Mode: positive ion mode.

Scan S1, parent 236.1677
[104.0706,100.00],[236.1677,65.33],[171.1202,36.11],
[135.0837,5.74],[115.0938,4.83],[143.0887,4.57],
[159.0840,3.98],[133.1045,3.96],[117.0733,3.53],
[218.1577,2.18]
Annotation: Formula only (level 4): C11H25NO2S, [M+H]+. Retention 0.6 min.
Annotated peaks: m/z 104.0706 C4H10NO2+ | m/z 135.0837 C6H15OS+ | m/z 143.0887 C8H15S+ loss of C3H11NO2 | m/z 171.1202 C10H19S+ loss of CH7NO2 | m/z 236.1677 C11H26NO2S+ precursor

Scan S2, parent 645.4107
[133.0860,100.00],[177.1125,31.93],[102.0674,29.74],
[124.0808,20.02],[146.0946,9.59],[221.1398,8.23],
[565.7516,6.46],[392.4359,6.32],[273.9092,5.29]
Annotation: Composition C36H57N2O8+; not identified further. This ion alone may not settle the call. Estimated probability 0.93. Retention 1.9 min.

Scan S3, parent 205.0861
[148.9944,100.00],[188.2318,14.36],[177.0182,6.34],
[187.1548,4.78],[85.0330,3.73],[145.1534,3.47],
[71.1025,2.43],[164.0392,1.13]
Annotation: Not annotated. Retention 2.5 min.

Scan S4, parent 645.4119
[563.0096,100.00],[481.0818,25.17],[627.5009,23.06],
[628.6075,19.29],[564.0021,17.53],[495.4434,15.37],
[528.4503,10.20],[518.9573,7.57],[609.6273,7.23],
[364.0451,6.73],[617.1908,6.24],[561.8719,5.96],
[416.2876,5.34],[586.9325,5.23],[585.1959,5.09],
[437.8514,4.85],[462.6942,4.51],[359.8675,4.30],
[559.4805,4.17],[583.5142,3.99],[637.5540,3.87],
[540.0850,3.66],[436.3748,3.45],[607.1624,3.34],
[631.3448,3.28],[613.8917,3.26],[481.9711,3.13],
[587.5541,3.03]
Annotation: Unassigned. Retention 2.7 min.

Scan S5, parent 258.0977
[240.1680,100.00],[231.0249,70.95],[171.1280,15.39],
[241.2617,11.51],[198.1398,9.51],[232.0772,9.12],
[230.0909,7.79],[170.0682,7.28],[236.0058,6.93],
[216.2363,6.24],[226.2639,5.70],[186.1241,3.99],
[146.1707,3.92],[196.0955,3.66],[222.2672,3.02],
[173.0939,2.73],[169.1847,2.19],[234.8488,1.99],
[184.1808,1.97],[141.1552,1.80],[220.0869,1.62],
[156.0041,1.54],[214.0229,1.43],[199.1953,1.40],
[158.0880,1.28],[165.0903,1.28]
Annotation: Unknown. Retention 3.4 min.

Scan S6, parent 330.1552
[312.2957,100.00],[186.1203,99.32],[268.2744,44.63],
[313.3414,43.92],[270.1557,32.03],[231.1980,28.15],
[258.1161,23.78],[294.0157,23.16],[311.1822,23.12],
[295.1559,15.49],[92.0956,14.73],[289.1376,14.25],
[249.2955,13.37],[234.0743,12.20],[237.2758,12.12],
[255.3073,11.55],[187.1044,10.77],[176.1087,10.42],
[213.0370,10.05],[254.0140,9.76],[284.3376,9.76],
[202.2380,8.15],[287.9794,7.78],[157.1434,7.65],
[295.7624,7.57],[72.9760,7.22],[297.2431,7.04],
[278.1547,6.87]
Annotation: Not annotated. Retention 4.5 min.

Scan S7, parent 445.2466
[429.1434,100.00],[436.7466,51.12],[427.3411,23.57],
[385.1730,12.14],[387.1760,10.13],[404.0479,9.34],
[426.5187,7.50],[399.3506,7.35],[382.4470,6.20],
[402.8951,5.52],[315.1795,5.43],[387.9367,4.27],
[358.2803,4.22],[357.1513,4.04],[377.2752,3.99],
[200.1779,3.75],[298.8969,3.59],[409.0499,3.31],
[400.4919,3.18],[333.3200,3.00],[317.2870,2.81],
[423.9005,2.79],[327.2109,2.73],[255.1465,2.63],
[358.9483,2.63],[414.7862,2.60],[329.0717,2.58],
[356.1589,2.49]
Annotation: Not annotated. Retention 4.8 min.

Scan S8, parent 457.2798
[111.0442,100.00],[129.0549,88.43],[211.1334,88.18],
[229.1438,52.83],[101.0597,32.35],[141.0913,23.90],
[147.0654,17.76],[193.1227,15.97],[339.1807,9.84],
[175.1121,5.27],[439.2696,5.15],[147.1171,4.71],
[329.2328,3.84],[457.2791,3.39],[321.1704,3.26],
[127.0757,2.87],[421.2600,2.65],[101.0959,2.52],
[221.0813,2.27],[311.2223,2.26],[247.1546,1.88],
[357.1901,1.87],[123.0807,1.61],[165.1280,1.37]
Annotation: Ion formula probably C24H41O8+. Estimated probability 0.82. Retention 4.9 min.
Annotated peaks: m/z 101.0597 C5H9O2+ | m/z 111.0442 C6H7O2+ | m/z 129.0549 C6H9O3+ | m/z 141.0913 C8H13O2+ | m/z 147.0654 C6H11O4+ | m/z 147.1171 C11H15+ | m/z 175.1121 C12H15O+ | m/z 193.1227 C12H17O2+ | m/z 211.1334 C12H19O3+ | m/z 229.1438 C12H21O4+ | m/z 339.1807 C18H27O6+ | m/z 439.2696 C24H39O7+ loss of H2O | m/z 457.2791 C24H41O8+ precursor

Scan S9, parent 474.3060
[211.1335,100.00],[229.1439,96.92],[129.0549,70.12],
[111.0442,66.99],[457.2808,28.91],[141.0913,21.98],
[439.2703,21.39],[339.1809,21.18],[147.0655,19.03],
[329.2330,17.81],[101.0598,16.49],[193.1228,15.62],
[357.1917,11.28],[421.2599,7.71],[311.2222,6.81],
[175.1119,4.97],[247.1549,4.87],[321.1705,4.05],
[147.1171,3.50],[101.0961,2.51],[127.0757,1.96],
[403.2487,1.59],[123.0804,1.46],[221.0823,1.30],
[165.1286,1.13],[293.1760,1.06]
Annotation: Composition C24H44NO8+; not identified further. Estimated probability 0.97. Retention 5.0 min.
Annotated peaks: m/z 101.0598 C5H9O2+ | m/z 111.0442 C6H7O2+ | m/z 129.0549 C6H9O3+ | m/z 141.0913 C8H13O2+ | m/z 147.0655 C6H11O4+ | m/z 175.1119 C12H15O+ | m/z 193.1228 C12H17O2+ | m/z 211.1335 C12H19O3+ | m/z 229.1439 C12H21O4+ | m/z 247.1549 C12H23O5+ | m/z 311.2222 C18H31O4+ | m/z 329.2330 C18H33O5+ | m/z 357.1917 C18H29O7+ | m/z 421.2599 C24H37O6+ loss of 2 H2O + NH3 | m/z 439.2703 C24H39O7+ loss of H2O + NH3 | m/z 457.2808 C24H41O8+ loss of NH3

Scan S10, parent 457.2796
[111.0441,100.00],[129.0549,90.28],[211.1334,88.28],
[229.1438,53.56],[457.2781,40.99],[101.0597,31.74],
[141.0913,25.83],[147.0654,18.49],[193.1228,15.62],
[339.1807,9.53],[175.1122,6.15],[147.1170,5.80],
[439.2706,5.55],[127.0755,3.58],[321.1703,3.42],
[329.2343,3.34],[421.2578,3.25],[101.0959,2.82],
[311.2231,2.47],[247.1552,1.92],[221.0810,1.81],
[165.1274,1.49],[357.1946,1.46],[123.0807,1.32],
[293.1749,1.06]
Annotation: Ion formula probably C24H41O8+. Estimated probability 0.82. Retention 5.0 min.
Annotated peaks: m/z 101.0597 C5H9O2+ | m/z 111.0441 C6H7O2+ | m/z 129.0549 C6H9O3+ | m/z 141.0913 C8H13O2+ | m/z 147.0654 C6H11O4+ | m/z 147.1170 C11H15+ | m/z 175.1122 C12H15O+ | m/z 193.1228 C12H17O2+ | m/z 211.1334 C12H19O3+ | m/z 229.1438 C12H21O4+ | m/z 339.1807 C18H27O6+ | m/z 439.2706 C24H39O7+ loss of H2O | m/z 457.2781 C24H41O8+ precursor

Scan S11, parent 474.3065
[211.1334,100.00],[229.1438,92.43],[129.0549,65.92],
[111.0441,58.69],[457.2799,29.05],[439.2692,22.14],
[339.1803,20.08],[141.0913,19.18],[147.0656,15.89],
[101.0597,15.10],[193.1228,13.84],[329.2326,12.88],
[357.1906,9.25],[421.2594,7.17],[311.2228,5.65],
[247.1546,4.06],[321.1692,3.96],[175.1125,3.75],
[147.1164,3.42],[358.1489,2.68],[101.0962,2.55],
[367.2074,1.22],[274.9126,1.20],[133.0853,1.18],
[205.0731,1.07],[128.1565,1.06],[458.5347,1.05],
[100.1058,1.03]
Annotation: Composition C24H44NO8+; not identified further. Estimated probability 0.97. Retention 5.2 min.
Annotated peaks: m/z 101.0597 C5H9O2+ | m/z 111.0441 C6H7O2+ | m/z 129.0549 C6H9O3+ | m/z 141.0913 C8H13O2+ | m/z 147.0656 C6H11O4+ | m/z 193.1228 C12H17O2+ | m/z 211.1334 C12H19O3+ | m/z 229.1438 C12H21O4+ | m/z 247.1546 C12H23O5+ | m/z 311.2228 C18H31O4+ | m/z 329.2326 C18H33O5+ | m/z 357.1906 C18H29O7+ | m/z 421.2594 C24H37O6+ loss of 2 H2O + NH3 | m/z 439.2692 C24H39O7+ loss of H2O + NH3 | m/z 457.2799 C24H41O8+ loss of NH3

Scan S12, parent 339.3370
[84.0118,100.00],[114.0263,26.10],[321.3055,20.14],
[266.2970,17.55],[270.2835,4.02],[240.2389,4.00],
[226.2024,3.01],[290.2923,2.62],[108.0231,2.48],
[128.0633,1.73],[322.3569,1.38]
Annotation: Unknown. Retention 6.4 min.

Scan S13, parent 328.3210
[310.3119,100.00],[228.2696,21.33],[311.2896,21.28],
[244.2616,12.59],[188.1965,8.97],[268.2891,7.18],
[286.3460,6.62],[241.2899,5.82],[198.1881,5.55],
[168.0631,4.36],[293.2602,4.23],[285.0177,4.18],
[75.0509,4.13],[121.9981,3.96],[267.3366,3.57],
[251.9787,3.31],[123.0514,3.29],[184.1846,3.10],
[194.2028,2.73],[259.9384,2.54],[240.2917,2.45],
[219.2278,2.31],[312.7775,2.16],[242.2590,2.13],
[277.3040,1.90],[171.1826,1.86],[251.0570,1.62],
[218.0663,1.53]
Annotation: Composition C20H42NO2+; not identified further. Estimated probability 1.00. Retention 7.3 min.
Annotated peaks: m/z 228.2696 C15H34N+ | m/z 241.2899 C17H37+ loss of C3H5NO2 | m/z 310.3119 C20H40NO+ loss of H2O

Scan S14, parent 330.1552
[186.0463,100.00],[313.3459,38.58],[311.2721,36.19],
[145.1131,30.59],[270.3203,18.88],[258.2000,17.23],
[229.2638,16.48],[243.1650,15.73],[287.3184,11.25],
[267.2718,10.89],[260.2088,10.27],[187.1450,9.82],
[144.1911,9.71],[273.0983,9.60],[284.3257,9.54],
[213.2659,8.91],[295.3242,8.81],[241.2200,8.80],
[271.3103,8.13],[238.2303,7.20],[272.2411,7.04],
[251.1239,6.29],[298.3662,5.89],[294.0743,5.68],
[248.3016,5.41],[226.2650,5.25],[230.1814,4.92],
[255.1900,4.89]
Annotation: Unknown. Retention 7.3 min.

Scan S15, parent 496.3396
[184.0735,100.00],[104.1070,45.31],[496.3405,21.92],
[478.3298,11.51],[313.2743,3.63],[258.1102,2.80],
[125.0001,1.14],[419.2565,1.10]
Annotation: Lipid: LPC 16:0 (C24H50NO7P, [M+H]+). Retention 7.8 min.
Annotated peaks: m/z 104.1070 C5H14NO+ | m/z 184.0735 C5H15NO4P+ | m/z 478.3298 C24H49NO6P+ loss of H2O | m/z 496.3405 C24H51NO7P+ precursor

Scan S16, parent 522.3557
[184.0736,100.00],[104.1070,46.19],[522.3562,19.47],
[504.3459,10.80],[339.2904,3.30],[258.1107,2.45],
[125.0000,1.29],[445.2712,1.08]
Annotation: Lipid: LPC 18:1 (C26H52NO7P, [M+H]+). Retention 8.0 min.
Annotated peaks: m/z 104.1070 C5H14NO+ | m/z 184.0736 C5H15NO4P+ | m/z 504.3459 C26H51NO6P+ loss of H2O | m/z 522.3562 C26H53NO7P+ precursor

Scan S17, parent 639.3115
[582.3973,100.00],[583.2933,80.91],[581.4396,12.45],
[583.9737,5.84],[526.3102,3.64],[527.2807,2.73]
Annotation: Unassigned. Retention 8.0 min.

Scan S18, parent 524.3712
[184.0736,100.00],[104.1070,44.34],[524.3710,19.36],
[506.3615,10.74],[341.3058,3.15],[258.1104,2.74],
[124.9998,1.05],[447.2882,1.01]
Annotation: [M+H]+ of LPC 18:0, C26H54NO7P (rule-based lipid annotation). Retention 9.6 min.
Annotated peaks: m/z 104.1070 C5H14NO+ | m/z 184.0736 C5H15NO4P+ | m/z 506.3615 C26H53NO6P+ loss of H2O | m/z 524.3710 C26H55NO7P+ precursor

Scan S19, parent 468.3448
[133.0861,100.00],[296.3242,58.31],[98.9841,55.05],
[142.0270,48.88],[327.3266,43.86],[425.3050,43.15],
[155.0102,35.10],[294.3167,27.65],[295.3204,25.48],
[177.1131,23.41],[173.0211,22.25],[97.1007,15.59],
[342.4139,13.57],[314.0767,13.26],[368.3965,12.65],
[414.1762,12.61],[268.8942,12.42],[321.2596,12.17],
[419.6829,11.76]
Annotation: Composition C23H51NO6P+; not identified further. Estimated probability 0.96. Retention 10.7 min.
Annotated peaks: m/z 97.1007 C7H13+ | m/z 98.9841 H4O4P+ | m/z 142.0270 C2H9NO4P+ | m/z 155.0102 C3H8O5P+ | m/z 173.0211 C3H10O6P+ | m/z 294.3167 C20H40N+ | m/z 327.3266 C21H43O2+

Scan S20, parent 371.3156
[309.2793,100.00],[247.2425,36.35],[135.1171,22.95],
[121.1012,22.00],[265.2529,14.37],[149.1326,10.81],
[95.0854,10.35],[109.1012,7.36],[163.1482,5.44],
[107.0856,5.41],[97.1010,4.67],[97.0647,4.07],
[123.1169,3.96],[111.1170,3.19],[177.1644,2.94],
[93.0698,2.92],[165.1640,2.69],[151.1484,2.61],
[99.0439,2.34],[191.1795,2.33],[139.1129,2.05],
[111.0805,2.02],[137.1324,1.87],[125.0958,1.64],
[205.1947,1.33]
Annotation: C22H43O4+; most likely C22H42O4 as [M+H]+. No structure assigned. Class: Fatty Acyls. Estimated probability 1.00. Retention 10.9 min.
Annotated peaks: m/z 95.0854 C7H11+ | m/z 97.0647 C6H9O+ | m/z 97.1010 C7H13+ | m/z 107.0856 C8H11+ | m/z 109.1012 C8H13+ | m/z 121.1012 C9H13+ | m/z 135.1171 C10H15+ | m/z 149.1326 C11H17+ | m/z 163.1482 C12H19+ | m/z 265.2529 C18H33O+ | m/z 309.2793 C20H37O2+ loss of C2H6O2
Candidates for C22H42O4 [M+H]+, with the chance of each: 2-(2-hydroxyethoxy)ethyl (Z)-octadec-9-enoate, CCCCCCCCC=CCCCCCCCC(=O)OCCOCCO (0.48) | something else (0.52)

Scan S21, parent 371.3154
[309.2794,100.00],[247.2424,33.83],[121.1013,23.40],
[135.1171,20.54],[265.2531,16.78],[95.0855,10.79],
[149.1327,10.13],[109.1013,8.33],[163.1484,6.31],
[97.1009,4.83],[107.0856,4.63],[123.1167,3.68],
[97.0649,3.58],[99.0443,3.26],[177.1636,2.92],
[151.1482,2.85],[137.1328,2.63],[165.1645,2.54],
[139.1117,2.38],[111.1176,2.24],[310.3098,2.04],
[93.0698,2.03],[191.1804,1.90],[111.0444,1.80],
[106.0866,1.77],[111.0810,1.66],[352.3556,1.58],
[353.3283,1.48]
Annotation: C22H43O4+; most likely C22H42O4 as [M+H]+. No structure assigned. Class: Fatty Acyls. Estimated probability 1.00. Retention 11.3 min.
Annotated peaks: m/z 95.0855 C7H11+ | m/z 97.1009 C7H13+ | m/z 107.0856 C8H11+ | m/z 109.1013 C8H13+ | m/z 121.1013 C9H13+ | m/z 135.1171 C10H15+ | m/z 149.1327 C11H17+ | m/z 163.1484 C12H19+ | m/z 265.2531 C18H33O+ | m/z 309.2794 C20H37O2+ loss of C2H6O2
Candidates for C22H42O4 [M+H]+, with the chance of each: 2-(2-hydroxyethoxy)ethyl (Z)-octadec-9-enoate, CCCCCCCCC=CCCCCCCCC(=O)OCCOCCO (0.48) | something else (0.52)

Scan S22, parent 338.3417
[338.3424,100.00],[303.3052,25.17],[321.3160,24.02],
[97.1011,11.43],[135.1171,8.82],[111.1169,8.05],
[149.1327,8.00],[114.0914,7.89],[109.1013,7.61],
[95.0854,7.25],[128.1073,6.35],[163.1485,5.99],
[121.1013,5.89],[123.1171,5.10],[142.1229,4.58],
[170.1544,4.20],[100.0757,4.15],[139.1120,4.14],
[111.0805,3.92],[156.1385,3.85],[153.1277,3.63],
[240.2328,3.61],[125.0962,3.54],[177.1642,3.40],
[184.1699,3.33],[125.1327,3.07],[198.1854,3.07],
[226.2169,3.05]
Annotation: Lipid FA 22:1 amide (C22H43NO, [M+H]+), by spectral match. Class: fatty acid amide. Retention 14.1 min.
Annotated peaks: m/z 97.1011 C7H13+ | m/z 109.1013 C8H13+ | m/z 111.1169 C8H15+ | m/z 114.0914 C6H12NO+ | m/z 121.1013 C9H13+ | m/z 123.1171 C9H15+ | m/z 125.1327 C9H17+ | m/z 128.1073 C7H14NO+ | m/z 135.1171 C10H15+ | m/z 139.1120 C9H15O+ | m/z 142.1229 C8H16NO+ | m/z 149.1327 C11H17+ | m/z 153.1277 C10H17O+ | m/z 156.1385 C9H18NO+ | m/z 163.1485 C12H19+ | m/z 170.1544 C10H20NO+ | m/z 177.1642 C13H21+ | m/z 184.1699 C11H22NO+ | m/z 198.1854 C12H24NO+ | m/z 226.2169 C14H28NO+ | m/z 240.2328 C15H30NO+ loss of C7H14 | m/z 303.3052 C22H39+ loss of H2O + NH3 | m/z 321.3160 C22H41O+ loss of NH3 | m/z 338.3424 C22H44NO+ precursor

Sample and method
Sample origin: Homo sapiens
Mass spectrometer: LTQ Orbitrap Velos
Material: cultured cells (lipid extract)
Genotype: empty vector control
Method: positive ion mode lipidomics, LC-MS/MS
Strain: HEK293T cell line
Study: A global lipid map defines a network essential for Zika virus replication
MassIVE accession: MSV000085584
